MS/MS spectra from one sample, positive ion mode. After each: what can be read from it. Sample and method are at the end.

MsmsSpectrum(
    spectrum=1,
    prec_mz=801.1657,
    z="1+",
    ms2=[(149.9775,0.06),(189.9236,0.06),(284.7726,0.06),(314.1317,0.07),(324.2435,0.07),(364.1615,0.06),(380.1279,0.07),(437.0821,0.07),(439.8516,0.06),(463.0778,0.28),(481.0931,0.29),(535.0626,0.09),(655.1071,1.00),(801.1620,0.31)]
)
Not annotated. Observed at 3.9 min.

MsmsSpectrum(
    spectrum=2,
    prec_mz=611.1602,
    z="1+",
    ms2=[(287.0543,0.07,"C15H11O6+"),(299.0547,0.48,"C16H11O6+"),(329.0652,1.00,"C17H13O7+"),(337.3052,0.04),(337.3428,0.05),(353.0654,0.65,"C19H13O7+"),(365.0661,0.07),(367.0800,0.04),(377.0672,0.06),(383.0753,0.37,"C20H15O8+"),(395.0760,0.26),(413.0863,0.31,"C21H17O9+"),(431.0974,0.40,"C21H19O10+"),(449.1069,0.31,"C21H21O11+")]
)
The ion is C27H31O16+. Class: Flavonoids. Confidence 1.00. Observed at 3.9 min.

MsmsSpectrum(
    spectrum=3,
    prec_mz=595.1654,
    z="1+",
    ms2=[(71.0497,0.20,"C4H7O+"),(85.0288,0.26,"C4H5O2+"),(283.0597,0.18,"C16H11O5+"),(299.0547,0.58,"C16H11O6+"),(313.0696,0.18,"C17H13O6+"),(329.0652,1.00,"C17H13O7+"),(337.0703,0.18,"C19H13O6+"),(353.0651,0.59,"C19H13O7+"),(367.0806,0.19,"C20H15O7+"),(383.0756,0.49,"C20H15O8+"),(395.0753,0.32),(413.0860,0.45,"C21H17O9+"),(431.0968,0.54,"C21H19O10+"),(449.1074,0.48,"C21H21O11+")]
)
The ion is C27H31O15+. Confidence 1.00. Observed at 4.0 min.

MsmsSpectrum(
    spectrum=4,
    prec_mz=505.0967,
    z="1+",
    ms2=[(283.0596,0.41,"C16H11O5+"),(295.0596,0.06,"C17H11O5+"),(309.0757,0.06,"C18H13O5+"),(313.0699,1.00,"C17H13O6+"),(323.0908,0.44,"C19H15O5+"),(333.0737,0.07),(337.0699,0.78,"C19H13O6+"),(337.3115,0.07),(351.0866,0.21,"C20H15O6+"),(361.0700,0.17,"C21H13O6+"),(379.0807,0.67,"C21H15O7+"),(425.0859,0.38,"C22H17O9+ loss of CH4O4"),(469.0753,0.24,"C23H17O11+ loss of 2 H2O"),(487.0866,0.08,"C23H19O12+ loss of H2O")]
)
Ion C23H21O13+, likely [M+H]+ of C23H20O13; structure open. Class: Flavonoids. Confidence 0.99. Observed at 4.1 min.
Chance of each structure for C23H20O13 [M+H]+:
- O=C(O)C(=O)OCC1OC(c2c(O)cc3oc(-c4ccc(O)cc4)cc(=O)c3c2O)C(O)C(O)C1O (in silico): 17%
- something else: 83%

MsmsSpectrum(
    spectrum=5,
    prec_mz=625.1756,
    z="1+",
    ms2=[(71.0497,0.23,"C4H7O+"),(85.0288,0.31,"C4H5O2+"),(129.0547,0.12,"C6H9O3+"),(329.0650,0.67,"C17H13O7+"),(337.3492,0.07),(359.0754,1.00,"C18H15O8+"),(383.0760,0.85,"C20H15O8+"),(395.0739,0.08),(413.0863,0.47,"C21H17O9+"),(425.0849,0.39),(443.0973,0.53,"C22H19O10+"),(461.1074,0.49,"C22H21O11+"),(479.1167,0.49,"C22H23O12+"),(564.2956,0.07)]
)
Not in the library, but it fragments like isovitexin 2''-O-rhamnoside (CC1OC(OC2C(c3c(O)cc4oc(-c5ccc(O)cc5)cc(=O)c4c3O)OC(CO)C(O)C2O)C(O)C(O)C1O) offset by +46.0055 = +CH2O2. Ion C28H33O16+, neutral C28H32O16. The link is tentative. Observed at 4.0 min.

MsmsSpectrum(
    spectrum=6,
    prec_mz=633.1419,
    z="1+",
    ms2=[(383.3586,0.05),(403.6542,0.05),(453.0791,0.31,"C21H18NaO10+"),(471.0902,0.30,"C21H20NaO11+"),(551.9808,0.05),(578.0745,0.05),(633.1411,1.00,"C27H30NaO16+ precursor")]
)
The ion is C27H30NaO16+. Confidence 0.97. Observed at 3.9 min.
Chance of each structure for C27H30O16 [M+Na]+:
- O=c1c(O)c(-c2ccc(O)cc2)oc2c(C3OC(CO)C(O)C(O)C3O)c(OC3OC(CO)C(O)C(O)C3O)cc(O)c12: 12%
- O=C(O)c1cc(O)c2c(c1)C(O)(C1OC(CO)C(O)C(O)C1O)c1cccc(OC3OC(CO)C(O)C(O)C3O)c1C2=O: 10%
- O=c1c(-c2ccc(OC3OC(CO)C(O)C(O)C3O)c(O)c2)coc2c(OC3OC(CO)C(O)C(O)C3O)c(O)ccc12: 5%
- something else: 73%

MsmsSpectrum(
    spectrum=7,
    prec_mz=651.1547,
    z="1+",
    ms2=[(71.0496,0.24,"C4H7O+"),(85.0288,0.29,"C4H5O2+"),(129.0553,0.11,"C6H9O3+"),(283.0605,0.19,"C16H11O5+"),(313.0703,1.00,"C17H13O6+"),(323.0893,0.28),(337.0697,0.76,"C19H13O6+"),(351.0879,0.12,"C20H15O6+"),(379.0809,0.63,"C21H15O7+"),(407.0776,0.09,"C22H15O8+"),(425.0862,0.57,"C22H17O9+"),(469.0759,0.42,"C23H17O11+"),(487.0855,0.44,"C23H19O12+"),(505.0963,0.43,"C23H21O13+")]
)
The ion is C29H31O17+. Class: Flavonoids. Confidence 0.99. Observed at 4.1 min.

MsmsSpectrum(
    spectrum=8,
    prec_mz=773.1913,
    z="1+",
    ms2=[(163.0388,1.00,"C9H7O3+"),(287.0564,0.04),(299.0544,0.20,"C16H11O6+"),(307.0817,0.10,"C15H15O7+"),(325.0935,0.04,"C15H17O8+"),(329.0650,0.56,"C17H13O7+"),(353.0649,0.28,"C19H13O7+"),(365.0661,0.03),(383.0759,0.17,"C20H15O8+"),(395.0754,0.14,"C21H15O8+"),(413.0864,0.15,"C21H17O9+"),(431.0964,0.21,"C21H19O10+"),(449.1071,0.18,"C21H21O11+")]
)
Ion C36H37O19+, likely [M+H]+ of C36H36O19; structure open. Class: Flavonoids. Confidence 1.00. Observed at 4.1 min.
Chance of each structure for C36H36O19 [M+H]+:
- O=C(C=Cc1ccc(O)c(O)c1)OCC1OC(OC2C(c3c(O)cc4oc(-c5ccc(O)c(O)c5)cc(=O)c4c3O)OC(CO)C(O)C2O)C(O)C(O)C1O (in silico): 14%
- O=C(C=Cc1ccc(O)c(O)c1)OCC1OC(Oc2cc3oc(-c4ccc(O)c(O)c4)cc(=O)c3c(O)c2C2OC(CO)C(O)C(O)C2O)C(O)C(O)C1O (in silico): 6%
- something else: 80%

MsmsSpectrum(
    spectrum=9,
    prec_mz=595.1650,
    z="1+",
    ms2=[(287.0541,0.03),(299.0544,0.06,"C16H11O6+"),(311.0530,0.04),(329.0650,0.30,"C17H13O7+"),(353.0649,0.08,"C19H13O7+"),(383.0760,0.10,"C20H15O8+"),(395.0757,0.04),(413.0861,0.19,"C21H17O9+"),(431.0966,0.35,"C21H19O10+"),(449.1073,1.00,"C21H21O11+"),(595.1652,0.11,"C27H31O15+ precursor")]
)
The ion is C27H31O15+. Confidence 1.00. Observed at 4.1 min.

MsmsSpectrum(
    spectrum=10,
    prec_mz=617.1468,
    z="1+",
    ms2=[(305.0411,0.02,"C16H10NaO5+"),(335.0523,0.04,"C17H12NaO6+"),(365.0614,0.05),(419.0729,0.03,"C21H16NaO8+"),(437.0837,0.29,"C21H18NaO9+"),(455.0940,0.27,"C21H20NaO10+"),(497.1044,0.10,"C23H22NaO11+"),(599.1367,0.03,"C27H28NaO14+ loss of H2O"),(617.1466,1.00,"C27H30NaO15+ precursor")]
)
Saponarin, C27H30O15, [M+Na]+, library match (level 2). SMILES O=c1cc(-c2ccc(O)cc2)oc2cc(OC3OC(CO)C(O)C(O)C3O)c(C3OC(CO)C(O)C(O)C3O)c(O)c12 No standard was run, so an isomer is possible. Observed at 4.2 min.

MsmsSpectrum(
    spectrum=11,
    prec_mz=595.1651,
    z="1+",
    ms2=[(71.0497,0.08,"C4H7O+"),(85.0288,0.12,"C4H5O2+"),(283.0594,0.06,"C16H11O5+"),(299.0545,0.24,"C16H11O6+"),(313.0702,0.07,"C17H13O6+"),(329.0650,0.60,"C17H13O7+"),(353.0648,0.27,"C19H13O7+"),(367.0787,0.06),(383.0754,0.28,"C20H15O8+"),(395.0749,0.16),(413.0859,0.35,"C21H17O9+"),(431.0968,0.47,"C21H19O10+"),(449.1072,1.00,"C21H21O11+"),(595.1628,0.09,"C27H31O15+ precursor")]
)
The ion is C27H31O15+. Confidence 1.00. Observed at 4.1 min.

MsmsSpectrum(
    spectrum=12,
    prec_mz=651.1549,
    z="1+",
    ms2=[(71.0498,0.24,"C4H7O+"),(85.0289,0.33,"C4H5O2+"),(283.0600,0.20,"C16H11O5+"),(313.0701,1.00,"C17H13O6+"),(323.0895,0.25),(337.0701,0.79,"C19H13O6+"),(351.0854,0.20,"C20H15O6+"),(361.0696,0.12,"C21H13O6+"),(379.0808,0.52,"C21H15O7+"),(425.0857,0.61,"C22H17O9+"),(443.0966,0.16,"C22H19O10+"),(469.0743,0.36),(487.0880,0.37,"C23H19O12+"),(505.0967,0.48,"C23H21O13+")]
)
The ion is C29H31O17+. Class: Flavonoids. Confidence 0.99. Observed at 4.0 min.

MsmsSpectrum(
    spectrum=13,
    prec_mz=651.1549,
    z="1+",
    ms2=[(71.0498,0.30,"C4H7O+"),(85.0289,0.34,"C4H5O2+"),(129.0546,0.14,"C6H9O3+"),(283.0595,0.21,"C16H11O5+"),(313.0700,1.00,"C17H13O6+"),(323.0908,0.24,"C19H15O5+"),(337.0700,0.76,"C19H13O6+"),(351.0857,0.16,"C20H15O6+"),(361.0707,0.14,"C21H13O6+"),(379.0804,0.61,"C21H15O7+"),(425.0857,0.54,"C22H17O9+"),(469.0757,0.43,"C23H17O11+"),(487.0870,0.51,"C23H19O12+"),(505.0969,0.52,"C23H21O13+")]
)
The ion is C29H31O17+. Class: Flavonoids. Confidence 0.99. Observed at 4.1 min.

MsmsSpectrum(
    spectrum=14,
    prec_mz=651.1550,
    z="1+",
    ms2=[(71.0498,0.21,"C4H7O+"),(85.0288,0.26,"C4H5O2+"),(283.0606,0.18,"C16H11O5+"),(313.0701,1.00,"C17H13O6+"),(323.0924,0.19,"C19H15O5+"),(337.0706,0.61,"C19H13O6+"),(351.0864,0.16,"C20H15O6+"),(379.0805,0.55,"C21H15O7+"),(397.0918,0.13,"C21H17O8+"),(425.0848,0.48),(433.1115,0.16,"C21H21O10+"),(469.0759,0.38,"C23H17O11+"),(487.0867,0.36,"C23H19O12+"),(505.0996,0.33,"C23H21O13+")]
)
The ion is C29H31O17+. Confidence 0.99. Observed at 4.1 min.

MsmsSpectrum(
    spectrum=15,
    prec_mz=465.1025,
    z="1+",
    ms2=[(127.0500,0.16),(177.0547,0.08,"C10H9O3+"),(315.0495,0.95,"C16H11O7+"),(345.0601,1.00,"C17H13O8+"),(355.0808,0.12,"C19H15O7+"),(369.0595,0.73,"C19H13O8+ loss of C2H8O4"),(381.0597,0.13,"C20H13O8+ loss of CH8O4"),(383.0744,0.07),(393.0594,0.13,"C21H13O8+ loss of H8O4"),(399.0706,0.33,"C20H15O9+ loss of CH6O3"),(411.0694,0.32,"C21H15O9+ loss of 3 H2O"),(429.0817,0.31,"C21H17O10+ loss of 2 H2O"),(447.0931,0.15,"C21H19O11+ loss of H2O"),(465.1014,0.07,"C21H21O12+ precursor")]
)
The ion is C21H21O12+. Confidence 1.00. Observed at 3.8 min.

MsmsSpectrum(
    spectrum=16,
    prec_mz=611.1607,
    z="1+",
    ms2=[(85.0289,0.05,"C4H5O2+"),(287.0546,0.05,"C15H11O6+"),(299.0545,0.56,"C16H11O6+"),(311.0536,0.04),(329.0650,1.00,"C17H13O7+"),(339.0866,0.04,"C19H15O6+"),(353.0650,0.62,"C19H13O7+"),(365.0648,0.07),(377.0655,0.08),(383.0755,0.40,"C20H15O8+"),(395.0753,0.32),(413.0862,0.36,"C21H17O9+"),(431.0968,0.37,"C21H19O10+"),(449.1072,0.31,"C21H21O11+")]
)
The ion is C27H31O16+. Confidence 1.00. Observed at 3.9 min.

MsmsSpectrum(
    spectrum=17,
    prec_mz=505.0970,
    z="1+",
    ms2=[(283.0596,0.31,"C16H11O5+"),(295.0595,0.06,"C17H11O5+"),(309.0741,0.09),(313.0702,1.00,"C17H13O6+"),(323.0913,0.41,"C19H15O5+"),(333.0748,0.11,"C20H13O5+"),(337.0699,0.65,"C19H13O6+"),(351.0859,0.15,"C20H15O6+"),(361.0696,0.17,"C21H13O6+"),(379.0804,0.63,"C21H15O7+"),(407.0759,0.08,"C22H15O8+ loss of CH6O5"),(425.0857,0.33,"C22H17O9+ loss of CH4O4"),(469.0753,0.18,"C23H17O11+ loss of 2 H2O"),(487.0842,0.09)]
)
Ion C23H21O13+, likely [M+H]+ of C23H20O13; structure open. Class: Flavonoids. Confidence 0.99. Observed at 4.1 min.
Chance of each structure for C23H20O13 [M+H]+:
- O=C(O)C(=O)OCC1OC(c2c(O)cc3oc(-c4ccc(O)cc4)cc(=O)c3c2O)C(O)C(O)C1O (in silico): 17%
- something else: 83%

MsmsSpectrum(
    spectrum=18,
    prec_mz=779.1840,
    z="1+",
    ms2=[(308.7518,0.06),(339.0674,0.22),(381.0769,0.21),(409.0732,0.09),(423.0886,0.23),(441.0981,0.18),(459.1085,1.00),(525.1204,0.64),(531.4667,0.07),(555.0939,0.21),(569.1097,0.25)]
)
No confident match or formula. Observed at 3.9 min.

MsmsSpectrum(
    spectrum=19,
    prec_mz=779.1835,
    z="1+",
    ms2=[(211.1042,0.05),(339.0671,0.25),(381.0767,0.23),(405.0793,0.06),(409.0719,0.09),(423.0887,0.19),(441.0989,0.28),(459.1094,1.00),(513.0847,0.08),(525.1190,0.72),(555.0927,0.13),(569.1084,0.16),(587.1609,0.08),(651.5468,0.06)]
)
Unknown. Observed at 3.9 min.

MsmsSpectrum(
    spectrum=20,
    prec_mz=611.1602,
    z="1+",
    ms2=[(71.0497,0.22,"C4H7O+"),(85.0288,0.29,"C4H5O2+"),(129.0547,0.09,"C6H9O3+"),(315.0496,0.55,"C16H11O7+"),(345.0599,1.00,"C17H13O8+"),(355.0814,0.05,"C19H15O7+"),(369.0599,0.73,"C19H13O8+"),(381.0594,0.08),(393.0604,0.09),(399.0704,0.50,"C20H15O9+"),(411.0704,0.39),(429.0811,0.46,"C21H17O10+"),(447.0916,0.56,"C21H19O11+"),(465.1021,0.55,"C21H21O12+")]
)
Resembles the [M+H]+ spectrum of isovitexin 2''-O-rhamnoside (CC1OC(OC2C(c3c(O)cc4oc(-c5ccc(O)cc5)cc(=O)c4c3O)OC(CO)C(O)C2O)C(O)C(O)C1O, m/z 579.1708); the precursor differs by +O2. That gives C27H30O16 ([M+H]+). Most simply two more oxygens, position undetermined. Treat the relationship as a lead only. Observed at 3.7 min.

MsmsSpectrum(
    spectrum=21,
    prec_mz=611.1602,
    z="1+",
    ms2=[(71.0497,0.20,"C4H7O+"),(85.0288,0.31,"C4H5O2+"),(129.0547,0.10,"C6H9O3+"),(299.0548,0.12,"C16H11O6+"),(315.0494,0.61,"C16H11O7+"),(329.0670,0.13,"C17H13O7+"),(345.0601,1.00,"C17H13O8+"),(353.0641,0.10,"C19H13O7+"),(369.0599,0.66,"C19H13O8+"),(399.0703,0.48,"C20H15O9+"),(411.0707,0.29),(429.0807,0.48,"C21H17O10+"),(447.0916,0.56,"C21H19O11+"),(465.1016,0.58,"C21H21O12+")]
)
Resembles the [M+H-H2O]+ spectrum of Neoeriocitrin (CC1OC(OC2C(Oc3cc(O)c4c(c3)OC(c3ccc(O)c(O)c3)CC4=O)OC(CO)C(O)C2O)C(O)C(O)C1O, m/z 579.1708); the precursor differs by +O2. Ion formula C27H31O16+. Likely change: two more oxygens. Treat the relationship as a lead only. Observed at 3.7 min.

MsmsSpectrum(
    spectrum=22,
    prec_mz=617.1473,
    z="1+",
    ms2=[(267.1000,0.02),(305.0414,0.03,"C16H10NaO5+"),(335.0510,0.04),(337.3115,0.02),(337.3461,0.02),(337.3976,0.01),(365.0632,0.03,"C18H14NaO7+"),(419.0738,0.03,"C21H16NaO8+"),(437.0840,0.32,"C21H18NaO9+"),(455.0941,0.29,"C21H20NaO10+"),(471.0888,0.02),(497.1043,0.07,"C23H22NaO11+"),(599.1351,0.03,"C27H28NaO14+ loss of H2O"),(617.1469,1.00,"C27H30NaO15+ precursor")]
)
[M+Na]+ of Saponarin (C27H30O15); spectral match. o1c(-c2ccc(O)cc2)cc(=O)c2c(O)c(C3OC(CO)C(O)C(O)C3O)c(OC3OC(CO)C(O)C(O)C3O)cc12 No standard was run, so an isomer is possible. Observed at 4.2 min.

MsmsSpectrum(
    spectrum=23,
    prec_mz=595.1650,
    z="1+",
    ms2=[(71.0498,0.18,"C4H7O+"),(85.0289,0.27,"C4H5O2+"),(283.0592,0.24,"C16H11O5+"),(299.0547,0.56,"C16H11O6+"),(313.0697,0.33,"C17H13O6+"),(329.0651,1.00,"C17H13O7+"),(337.0699,0.21,"C19H13O6+"),(353.0650,0.69,"C19H13O7+"),(367.0801,0.24,"C20H15O7+"),(383.0757,0.46,"C20H15O8+"),(395.0760,0.36),(413.0856,0.53,"C21H17O9+"),(431.0968,0.68,"C21H19O10+"),(449.1072,0.73,"C21H21O11+")]
)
The ion is C27H31O15+. Confidence 1.00. Observed at 4.0 min.

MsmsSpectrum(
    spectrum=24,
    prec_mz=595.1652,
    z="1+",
    ms2=[(71.0497,0.23,"C4H7O+"),(85.0288,0.30,"C4H5O2+"),(129.0546,0.10,"C6H9O3+"),(299.0545,0.59,"C16H11O6+"),(313.0703,0.09,"C17H13O6+"),(329.0650,1.00,"C17H13O7+"),(353.0650,0.69,"C19H13O7+"),(365.0644,0.08),(377.0654,0.09),(383.0754,0.47,"C20H15O8+"),(395.0753,0.35),(413.0861,0.46,"C21H17O9+"),(431.0969,0.48,"C21H19O10+"),(449.1071,0.47,"C21H21O11+")]
)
The ion is C27H31O15+. Confidence 1.00. Observed at 4.0 min.

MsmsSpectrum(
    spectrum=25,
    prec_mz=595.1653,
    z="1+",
    ms2=[(85.0290,0.08,"C4H5O2+"),(287.0548,0.04,"C15H11O6+"),(299.0552,0.13,"C16H11O6+"),(311.0551,0.07,"C17H11O6+"),(313.0711,0.04,"C17H13O6+"),(329.0650,0.39,"C17H13O7+"),(353.0646,0.18,"C19H13O7+"),(379.0811,0.03),(383.0767,0.13,"C20H15O8+"),(395.0762,0.10),(413.0867,0.28,"C21H17O9+"),(431.0970,0.46,"C21H19O10+"),(449.1076,1.00,"C21H21O11+"),(595.1658,0.11,"C27H31O15+ precursor")]
)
The ion is C27H31O15+. Confidence 1.00. Observed at 4.1 min.

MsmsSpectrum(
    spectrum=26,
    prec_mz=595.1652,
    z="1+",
    ms2=[(287.0537,0.04),(299.0543,0.08,"C16H11O6+"),(311.0549,0.03),(329.0651,0.33,"C17H13O7+"),(353.0649,0.10,"C19H13O7+"),(383.0757,0.11,"C20H15O8+"),(395.0754,0.07),(413.0861,0.20,"C21H17O9+"),(431.0968,0.36,"C21H19O10+"),(449.1072,1.00,"C21H21O11+"),(595.1650,0.11,"C27H31O15+ precursor")]
)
The ion is C27H31O15+. Confidence 1.00. Observed at 4.1 min.

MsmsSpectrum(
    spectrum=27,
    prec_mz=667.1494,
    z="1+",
    ms2=[(85.0291,0.03),(127.0392,0.04),(283.0597,0.16,"C16H11O5+"),(313.0702,1.00,"C17H13O6+"),(337.0698,0.28,"C19H13O6+"),(367.0797,0.09,"C20H15O7+"),(379.0817,0.09,"C21H15O7+"),(397.0900,0.10),(415.1035,0.12,"C21H19O9+"),(433.1122,0.08,"C21H21O10+")]
)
Ion C29H31O18+, likely [M+H]+ of C29H30O18; structure open. Confidence 0.96. Observed at 4.1 min.

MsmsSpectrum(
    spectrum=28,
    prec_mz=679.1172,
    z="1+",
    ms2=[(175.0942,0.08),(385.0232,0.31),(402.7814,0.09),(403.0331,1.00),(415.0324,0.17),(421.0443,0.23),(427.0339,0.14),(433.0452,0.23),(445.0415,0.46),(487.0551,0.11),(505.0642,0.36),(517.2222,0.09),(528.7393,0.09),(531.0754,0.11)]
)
No annotation. Observed at 4.0 min.

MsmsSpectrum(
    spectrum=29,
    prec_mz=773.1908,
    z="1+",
    ms2=[(163.0388,1.00,"C9H7O3+"),(181.0493,0.04),(299.0552,0.18,"C16H11O6+"),(307.0812,0.08,"C15H15O7+"),(311.0553,0.04),(325.0912,0.03),(329.0649,0.56,"C17H13O7+"),(353.0652,0.25,"C19H13O7+"),(383.0767,0.17,"C20H15O8+"),(395.0778,0.11,"C21H15O8+"),(413.0853,0.11,"C21H17O9+"),(431.0974,0.22,"C21H19O10+"),(449.1061,0.22,"C21H21O11+")]
)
Ion C36H37O19+, likely [M+H]+ of C36H36O19; structure open. Class: Flavonoids. Confidence 0.99. Observed at 4.1 min.
Chance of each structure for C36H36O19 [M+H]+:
- O=C(C=Cc1ccc(O)c(O)c1)OCC1OC(OC2C(c3c(O)cc4oc(-c5ccc(O)c(O)c5)cc(=O)c4c3O)OC(CO)C(O)C2O)C(O)C(O)C1O (in silico): 14%
- O=C(C=Cc1ccc(O)c(O)c1)OCC1OC(Oc2cc3oc(-c4ccc(O)c(O)c4)cc(=O)c3c(O)c2C2OC(CO)C(O)C(O)C2O)C(O)C(O)C1O (in silico): 6%
- something else: 80%

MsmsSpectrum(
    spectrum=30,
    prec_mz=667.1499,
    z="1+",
    ms2=[(85.0290,0.08,"C4H5O2+"),(283.0592,0.24,"C16H11O5+"),(311.0543,0.07,"C17H11O6+"),(313.0699,1.00,"C17H13O6+"),(323.0912,0.28,"C19H15O5+"),(337.0695,0.86,"C19H13O6+"),(351.0855,0.11,"C20H15O6+"),(361.0693,0.12,"C21H13O6+"),(379.0810,0.63,"C21H15O7+"),(407.0737,0.12),(425.0854,0.44,"C22H17O9+"),(469.0750,0.33,"C23H17O11+"),(487.0860,0.39,"C23H19O12+"),(505.0986,0.20,"C23H21O13+")]
)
Ion C29H31O18+, likely [M+H]+ of C29H30O18; structure open. Confidence 0.98. Observed at 4.0 min.

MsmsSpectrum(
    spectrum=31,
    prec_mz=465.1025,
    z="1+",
    ms2=[(127.0503,0.11),(218.1498,0.08),(303.0496,0.11,"C15H11O7+"),(315.0500,0.94,"C16H11O7+"),(337.3986,0.10),(345.0602,1.00,"C17H13O8+"),(355.0812,0.13,"C19H15O7+"),(369.0598,0.75,"C19H13O8+ loss of C2H8O4"),(381.0604,0.17,"C20H13O8+ loss of CH8O4"),(393.0584,0.13),(399.0707,0.31,"C20H15O9+ loss of CH6O3"),(411.0723,0.43,"C21H15O9+ loss of 3 H2O"),(429.0813,0.39,"C21H17O10+ loss of 2 H2O"),(447.0913,0.21,"C21H19O11+ loss of H2O")]
)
The ion is C21H21O12+. Confidence 1.00. Observed at 3.8 min.

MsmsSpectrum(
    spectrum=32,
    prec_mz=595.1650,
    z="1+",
    ms2=[(287.0547,0.04),(299.0541,0.08,"C16H11O6+"),(311.0543,0.04,"C17H11O6+"),(329.0650,0.35,"C17H13O7+"),(353.0651,0.10,"C19H13O7+"),(383.0755,0.10,"C20H15O8+"),(395.0777,0.05),(413.0861,0.21,"C21H17O9+"),(431.0967,0.37,"C21H19O10+"),(449.1073,1.00,"C21H21O11+"),(595.1649,0.13,"C27H31O15+ precursor")]
)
The ion is C27H31O15+. Confidence 1.00. Observed at 4.1 min.

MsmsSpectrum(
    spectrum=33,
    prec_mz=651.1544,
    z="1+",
    ms2=[(71.0497,0.29,"C4H7O+"),(85.0289,0.31,"C4H5O2+"),(129.0546,0.14,"C6H9O3+"),(283.0592,0.25,"C16H11O5+"),(313.0700,1.00,"C17H13O6+"),(323.0902,0.26,"C19H15O5+"),(337.0701,0.79,"C19H13O6+"),(351.0853,0.16,"C20H15O6+"),(361.0689,0.17),(379.0803,0.69,"C21H15O7+"),(425.0856,0.54,"C22H17O9+"),(469.0754,0.38,"C23H17O11+"),(487.0861,0.39,"C23H19O12+"),(505.0982,0.43,"C23H21O13+")]
)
The ion is C29H31O17+. Confidence 0.99. Observed at 4.1 min.

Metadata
Source: Oxalis triangularis
Acquired on: Orbitrap Fusion
Study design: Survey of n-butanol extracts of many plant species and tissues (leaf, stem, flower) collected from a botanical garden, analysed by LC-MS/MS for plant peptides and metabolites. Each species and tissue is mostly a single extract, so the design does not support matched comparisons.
Material: flower
Setting: botanical garden, adult live plants
Title: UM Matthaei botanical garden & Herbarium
Keywords: Plant peptides
MassIVE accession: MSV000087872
